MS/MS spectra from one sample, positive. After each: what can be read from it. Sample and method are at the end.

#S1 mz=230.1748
- 81.0704  7.7 C6H9+
- 83.0860  8.6 C6H11+
- 107.0858  6.8 C8H11+
- 149.1325  19.1 C11H17+
- 166.1589  26.6 C11H20N+
- 167.1429  11.3 C11H19O+
- 194.1542  9.4 C12H20NO+
- 195.1380  8.1 C12H19O2+
- 212.1642  100.0 C12H22NO2+
- 213.1674  12.3
Annotation?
C12H24NO3+; most likely C12H23NO3 as [M+H]+. No structure assigned. Class: Fatty Acyls. RT 3.5 min.
Structure candidates for C12H23NO3 [M+H]+, most likely first: 12-amino-12-oxododecanoic acid, NC(=O)CCCCCCCCCCC(=O)O (in silico): 21% | not listed: 79%

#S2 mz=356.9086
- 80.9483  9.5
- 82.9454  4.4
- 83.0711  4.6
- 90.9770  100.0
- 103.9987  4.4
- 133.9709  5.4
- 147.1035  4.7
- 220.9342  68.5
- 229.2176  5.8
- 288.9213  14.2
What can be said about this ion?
No annotation. RT 3.6 min.

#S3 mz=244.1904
- 81.0703  12.4 C6H9+
- 83.0860  9.8 C6H11+
- 95.0858  9.1 C7H11+
- 107.0857  7.6 C8H11+
- 121.1011  7.5 C9H13+
- 163.1478  17.5 C12H19+
- 180.1743  34.7 C12H22N+
- 208.1692  12.6 C13H22NO+
- 226.1797  100.0 C13H24NO2+
- 227.1832  17.0
What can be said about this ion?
C13H26NO3+; most likely C13H25NO3 as [M+H]+. No structure assigned. Class: Fatty Acyls. RT 3.8 min.
Structure candidates for C13H25NO3 [M+H]+, most likely first: 13-amino-13-oxotridecanoic acid, NC(=O)CCCCCCCCCCCC(=O)O (in silico): 21% | not listed: 79%

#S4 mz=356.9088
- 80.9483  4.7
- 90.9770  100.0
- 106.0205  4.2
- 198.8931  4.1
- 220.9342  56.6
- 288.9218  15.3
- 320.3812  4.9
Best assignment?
Not annotated. RT 3.8 min.

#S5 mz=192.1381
- 100.0760  7.5 C5H10NO+
- 110.0089  4.3
- 119.0492  100.0 C8H7O+
- 120.0525  9.4
- 128.0192  26.2
- 130.0168  4.4
- 135.0438  4.9
- 192.1380  86.3 C12H18NO+ precursor
What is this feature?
Ion formula C12H18NO+; adduct and structure open. Class: Benzene and substituted derivatives. RT 4.0 min.

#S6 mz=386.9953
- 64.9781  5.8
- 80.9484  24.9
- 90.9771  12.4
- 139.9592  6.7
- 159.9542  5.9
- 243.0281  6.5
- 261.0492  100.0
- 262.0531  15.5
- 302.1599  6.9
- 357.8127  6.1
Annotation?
Unknown. RT 4.0 min.

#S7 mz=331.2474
- 81.0704  23.1 C6H9+
- 85.1016  24.6 C6H13+
- 95.0858  28.4 C7H11+
- 121.1012  33.1 C9H13+
- 128.9535  24.1
- 139.1116  31.4 C9H15O+
- 149.0596  22.5 C9H9O2+
- 277.2159  48.4 C18H29O2+
- 295.2263  100.0 C18H31O3+
- 296.2301  24.3
Identity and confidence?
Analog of FA 18:1;O2; mass difference +15.9949, +O. Likely C18H34O5, observed as [M+H]+. Probably an extra oxygen (hydroxylated or oxidized form); the site is not known. The link is tentative. RT 4.1 min.

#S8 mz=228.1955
- 67.0548  28.6 C5H7+
- 69.0705  20.7 C5H9+
- 81.0704  43.2 C6H9+
- 83.0860  40.0 C6H11+
- 95.0859  100.0 C7H11+
- 97.1015  26.5 C7H13+
- 109.1014  63.7 C8H13+
- 133.1011  23.4 C10H13+
- 175.1479  60.7 C13H19+
- 193.1585  24.7 C13H21O+
Best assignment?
Ion formula C13H26NO2+; adduct and structure open. Class: Fatty Acyls. RT 4.1 min.

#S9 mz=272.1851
- 90.9770  50.1
- 95.0858  10.3 C7H11+
- 109.1014  15.8 C8H13+
- 175.1478  10.3 C13H19+
- 193.1582  8.4 C13H21O+
- 195.1377  100.0 C12H19O2+
- 196.1411  12.6
- 228.1954  23.5 C13H26NO2+
- 255.1586  52.9 C14H23O4+
- 256.1620  12.1
Annotation?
Ion formula C14H26NO4+; adduct and structure open. RT 4.2 min.

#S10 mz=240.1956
- 67.0548  30.6 C5H7+
- 69.0705  45.4 C5H9+
- 81.0704  66.9 C6H9+
- 83.0860  39.2 C6H11+
- 95.0859  100.0 C7H11+
- 97.1015  38.5 C7H13+
- 100.1124  57.5
- 121.1012  46.6 C9H13+
- 159.9689  29.1
- 198.2212  62.1
Which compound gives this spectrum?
Ion formula C14H26NO2+; adduct and structure open. RT 4.2 min.

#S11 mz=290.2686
- 56.0502  4.1 C3H6N+
- 57.0706  3.1 C4H9+
- 58.0658  4.0 C3H8N+
- 74.0606  7.7 C3H8NO+
- 88.0761  7.8 C4H10NO+
- 118.0864  4.1 C5H12NO2+
- 122.0812  8.0 C4H12NO3+
- 242.2474  34.0 C15H32NO+
- 243.2510  6.3
- 290.2684  100.0 C16H36NO3+ precursor
What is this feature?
C16H36NO3+; most likely C16H35NO3 as [M+H]+. No structure assigned. Class: Organonitrogen compounds. RT 4.4 min.
Structure candidates for C16H35NO3 [M+H]+, most likely first: N,N-bis(2-hydroxyethyl)dodecan-1-amine oxide, CCCCCCCCCCCC[N+]([O-])(CCO)CCO: 49% | not listed: 51%

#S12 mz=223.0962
- 113.9638  23.7
- 131.9742  4.9
- 141.9584  25.9
- 149.0231  100.0 C8H5O3+
- 150.0265  9.6
- 155.9745  6.0
- 159.9689  15.0
- 177.0544  25.5 C10H9O3+
- 177.9563  4.2
- 200.9726  4.2
Which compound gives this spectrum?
[M+H]+ of C12H14O4: Diethyl phthalate, CCOC(=O)c1ccccc1C(=O)OCC. Class: Benzene and substituted derivatives. RT 4.4 min.
Structure candidates for C12H14O4 [M+H]+, most likely first: Diethyl phthalate, CCOC(=O)c1ccccc1C(=O)OCC: 95% | not listed: 5%

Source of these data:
Organism: Homo sapiens
Mass spectrometer: Q Exactive
This injection: material: blood plasma
Dataset: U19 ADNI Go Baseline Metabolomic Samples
